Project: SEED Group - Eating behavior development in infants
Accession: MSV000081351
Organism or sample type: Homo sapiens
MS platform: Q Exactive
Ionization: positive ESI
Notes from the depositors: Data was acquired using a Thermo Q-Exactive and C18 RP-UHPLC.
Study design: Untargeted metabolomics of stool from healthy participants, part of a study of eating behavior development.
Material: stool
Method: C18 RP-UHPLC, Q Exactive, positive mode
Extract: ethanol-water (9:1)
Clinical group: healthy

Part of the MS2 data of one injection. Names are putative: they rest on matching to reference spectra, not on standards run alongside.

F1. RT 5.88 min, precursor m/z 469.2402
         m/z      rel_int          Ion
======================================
      69.034           61     C4H5O+
      81.070           12      C6H9+
      91.054           13      C7H7+
     105.070           20      C8H9+
     107.085           32     C8H11+
     133.101           47    C10H13+
     151.112           29   C10H15O+
     349.198           13 C18H30NaO5+ (C4H8O4 lost)
     409.220           54 C20H34NaO7+ (C2H4O2 lost)
     469.240          100 C22H38NaO9+ (precursor)
Which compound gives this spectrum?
C22H38NaO9+; most likely C22H38O9 as [M+Na]+. No structure assigned.

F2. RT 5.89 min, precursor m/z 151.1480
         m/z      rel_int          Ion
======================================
      67.055           32 C5H7+ (C6H12 lost)
      69.070            6 C5H9+ (C6H10 lost)
      81.070           40 C6H9+ (C5H10 lost)
      88.023           14
      95.086          100 C7H11+ (C4H8 lost)
     100.024           12
     105.003            5
     109.101           38 C8H13+ (C3H6 lost)
     128.019           21
     151.148           11 C11H19+ (precursor)
Which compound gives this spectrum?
Composition C11H19+; not identified further.

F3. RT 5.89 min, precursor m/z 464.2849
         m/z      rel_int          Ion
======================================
      69.034          100     C4H5O+
      81.070            8      C6H9+
      91.054            8      C7H7+
     105.070           12      C8H9+
     107.085           23     C8H11+
     129.055           13    C6H9O3+
     133.101           39    C10H13+
     151.112           42   C10H15O+
     211.133           15  C12H19O3+
     271.154           48 C14H23O5+ (C8H19NO4 lost)
What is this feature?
C22H42NO9+; most likely C22H38O9 as [M+NH4]+. No structure assigned.

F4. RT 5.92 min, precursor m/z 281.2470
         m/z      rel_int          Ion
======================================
      57.070           69      C4H9+
      67.055           38      C5H7+
      69.070           73      C5H9+
      71.086           57     C5H11+
      81.070           86      C6H9+
      83.086           67 C6H11+ (C12H22O2 lost)
      95.086           87 C7H11+ (C11H22O2 lost)
      97.101           59 C7H13+ (C11H20O2 lost)
     109.101           45 C8H13+ (C10H20O2 lost)
     199.169          100 C12H23O2+ (C6H10 lost)
What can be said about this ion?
Composition C18H33O2+; not identified further. Likely class: Fatty Acyls.

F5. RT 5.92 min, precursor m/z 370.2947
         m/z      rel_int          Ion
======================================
      60.081           12    C3H10N+
      85.028          100    C4H5O2+
      95.085            2
     121.101            3
     135.117            2
     144.102            3
     191.179            3
     209.190            3
     311.221            5 C18H31O4+ (C3H9N lost)
     370.295           41 C21H40NO4+ (precursor)
Identity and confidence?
acylcarnitine; CAR 14:1; C21H39NO4; [M+H]+.

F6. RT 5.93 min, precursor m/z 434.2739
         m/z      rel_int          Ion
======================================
      81.070           36      C6H9+
      93.070           19      C7H9+
      95.085           60     C7H11+
     107.085           26     C8H11+
     109.101           18     C8H13+
     121.101           58
     135.117           36    C10H15+
     177.164          100    C13H21+
     199.169           13  C12H23O2+
     237.185           15 C15H25O2+ (C6H15NO6 lost)
Best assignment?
C21H40NO8+; most likely C21H36O8 as [M+NH4]+. No structure assigned. Likely class: Carboxylic acids and derivatives.

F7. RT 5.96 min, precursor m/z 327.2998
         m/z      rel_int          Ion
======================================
      72.045            4
      86.096           41    C5H12N+
      89.060            7
     128.107           42 C7H14NO+ (C12H25NO lost)
     133.086            4
     145.134          100 C7H17N2O+ (C12H22O lost)
     146.137            3
     268.263            7 C17H34NO+ (C2H5NO lost)
     285.289            5 C17H37N2O+ (C2H2O lost)
     327.300           30 C19H39N2O2+ (precursor)
Best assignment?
C19H39N2O2+; most likely C19H38N2O2 as [M+H]+. No structure assigned. Likely class: Carboximidic acids and derivatives.
Structure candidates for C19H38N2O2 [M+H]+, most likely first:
  CCCCCCCCCCCC(=O)NCCCCCNC(C)=O (in silico), p=20%
  none of these, p=80%

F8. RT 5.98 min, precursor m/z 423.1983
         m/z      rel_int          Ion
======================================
      93.070           19      C7H9+
      95.085           17     C7H11+
     107.085           17     C8H11+
     149.132           21    C11H17+
     177.127           17   C12H17O+
     303.156           22 C16H24NaO4+ (C4H8O4 lost)
     303.193           19 C17H28NaO3+ (C3H4O5 lost)
     363.177           55 C18H28NaO6+ (C2H4O2 lost)
     363.215           49
     423.199          100 C20H32NaO8+ (precursor)
Which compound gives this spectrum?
C20H32NaO8+; most likely C20H32O8 as [M+Na]+. No structure assigned.

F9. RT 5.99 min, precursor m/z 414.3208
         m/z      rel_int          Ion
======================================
      60.081           19    C3H10N+
      69.070           15      C5H9+
      81.070           30      C6H9+
      85.029           31    C4H5O2+
      95.085           52     C7H11+
      97.101           18     C7H13+
     109.101           29     C8H13+
     123.117           20     C9H15+
     211.206           14   C14H27O+
     414.321          100 C23H44NO5+ (precursor)
Identity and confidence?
CAR 16:1;O, C23H43NO5, [M+H]+; acylcarnitine by its class-specific fragments.

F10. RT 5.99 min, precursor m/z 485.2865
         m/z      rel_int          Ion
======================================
      57.070           13
      71.086           13
      81.070            7
      85.101            9
      95.086           10
      98.984            8
     109.101            6     C8H13+
     155.010           14   C3H8O5P+
     313.273          100 C19H37O3+ (C3H9O6P lost)
     314.277           10
Annotation?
[M+H]+ of C22H45O9P. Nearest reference: LPG 16:0; the fit is partial. Compound class: lysophosphatidylglycerol.

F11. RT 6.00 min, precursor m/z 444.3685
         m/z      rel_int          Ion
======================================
      60.081           13    C3H10N+
      81.070            4      C6H9+
      85.028          100    C4H5O2+
      95.086            4     C7H11+
     109.101            3
     121.101            3
     144.102            4
     165.091           19  C10H13O2+
     367.285            5 C22H39O4+ (C3H11NO lost)
     444.368           50 C25H50NO5+ (precursor)
What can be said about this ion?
CAR 18:0;O, C25H49NO5, [M+H]+; acylcarnitine by its class-specific fragments.

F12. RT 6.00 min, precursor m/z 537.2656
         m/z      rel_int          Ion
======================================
      81.070           12      C6H9+
      89.060           19    C4H9O2+
      95.086           13     C7H11+
     107.086           10     C8H11+
     133.086           12   C6H13O3+
     297.122           11
     357.204           27 C20H30NaO4+ (C6H12O6 lost)
     417.223           33 C22H34NaO6+ (C4H8O4 lost)
     477.245           42 C24H38NaO8+ (C2H4O2 lost)
     537.265          100 C26H42NaO10+ (precursor)
What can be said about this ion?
C26H42NaO10+; most likely C26H42O10 as [M+Na]+. No structure assigned.

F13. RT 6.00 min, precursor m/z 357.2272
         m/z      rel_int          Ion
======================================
      67.055           21      C5H7+
      79.054           42      C6H7+
      81.070           68      C6H9+
      93.070           60      C7H9+
      95.085          100     C7H11+
     107.086           92     C8H11+
     109.101           32     C8H13+
     121.101           94
     135.117           62    C10H15+
     177.164           82 C13H21+ (C6H12O6 lost)
Which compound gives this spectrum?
C19H33O6+; most likely C19H32O6 as [M+H]+. No structure assigned.

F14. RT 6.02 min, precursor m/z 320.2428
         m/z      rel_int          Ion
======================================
      61.029            4    C2H5O2+
      67.055           32      C5H7+
      71.049            4     C4H7O+
      81.070            6      C6H9+
      83.086            4
     109.101          100     C8H13+
     116.986            4
     127.112           16 C8H15O+ (C8H19NO4 lost)
     187.133           13 C10H19O3+ (C6H15NO2 lost)
     229.143           11
What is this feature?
C16H34NO5+; most likely C16H30O5 as [M+NH4]+. No structure assigned.

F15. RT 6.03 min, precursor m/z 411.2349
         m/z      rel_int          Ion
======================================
      71.049           49     C4H7O+
     107.086            8     C8H11+
     109.101           10     C8H13+
     135.117           16    C10H15+
     153.127           11   C10H17O+
     213.148            9 C12H21O3+ (C8H15NaO4 lost)
     291.192            8 C16H28NaO3+ (C4H8O4 lost)
     351.214           32 C18H32NaO5+ (C2H4O2 lost)
     371.163           23
     411.235          100 C20H36NaO7+ (precursor)
Identity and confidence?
C20H36NaO7+; most likely C20H36O7 as [M+Na]+. No structure assigned.

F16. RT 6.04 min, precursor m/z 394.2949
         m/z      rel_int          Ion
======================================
      60.081           13    C3H10N+
      67.055            5      C5H7+
      69.070            5      C5H9+
      81.070            7      C6H9+
      85.028          100    C4H5O2+
      93.070            5      C7H9+
      95.086            6     C7H11+
     109.101            5     C8H13+
     121.101            8
     394.295           41 C23H40NO4+ (precursor)
What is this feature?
Lipid: CAR 16:3 (C23H39NO4, [M+H]+).

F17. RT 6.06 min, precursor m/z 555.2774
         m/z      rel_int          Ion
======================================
      69.034           90     C4H5O+
      89.060           33    C4H9O2+
      93.070           32      C7H9+
     117.070           35      C9H9+
     131.086           23    C10H11+
     133.101           39    C10H13+
     159.117           48    C12H15+
     177.127           58   C12H17O+
     495.256           52 C24H40NaO9+ (C2H4O2 lost)
     555.278          100 C26H44NaO11+ (precursor)
Identity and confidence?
Composition C26H44NaO11+; not identified further. This ion alone may not settle the call.

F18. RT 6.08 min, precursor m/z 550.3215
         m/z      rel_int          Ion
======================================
      69.034          100     C4H5O+
      93.070           15      C7H9+
      95.086           16     C7H11+
     117.070           16      C9H9+
     129.055           23    C6H9O3+
     131.086           10    C10H11+
     133.101           14    C10H13+
     159.117           29    C12H15+
     177.127           81   C12H17O+
     357.191           24 C18H29O7+ (C8H19NO4 lost)
Best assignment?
C26H48NO11+; most likely C26H44O11 as [M+NH4]+. No structure assigned. Likely class: Carboxylic acids and derivatives.

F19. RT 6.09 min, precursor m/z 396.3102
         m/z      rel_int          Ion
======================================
      57.070            8      C4H9+
      60.081           13    C3H10N+
      69.070            6      C5H9+
      71.086           10     C5H11+
      85.028          100    C4H5O2+
      85.101           10     C6H13+
      89.060           59
     133.086           41
     239.149           33
     396.311           45 C23H42NO4+ (precursor)
Annotation?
Fragments are those of a acylcarnitine. Mass fits CAR 16:2, C23H41NO4, as [M+H]+.

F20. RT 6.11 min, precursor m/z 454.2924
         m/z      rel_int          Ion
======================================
      62.060           20    C2H8NO+
      81.070           14      C6H9+
      87.044           16    C4H7O2+
      89.060           14    C4H9O2+
      95.085           16     C7H11+
     123.117           26     C9H15+
     279.120           17
     313.273          100 C19H37O3+ (C2H8NO4P lost)
     339.142           28
     454.294           14 C21H45NO7P+ (precursor)
Which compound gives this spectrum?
[M+H]+ of LPE 16:0, C21H44NO7P (rule-based lipid annotation).
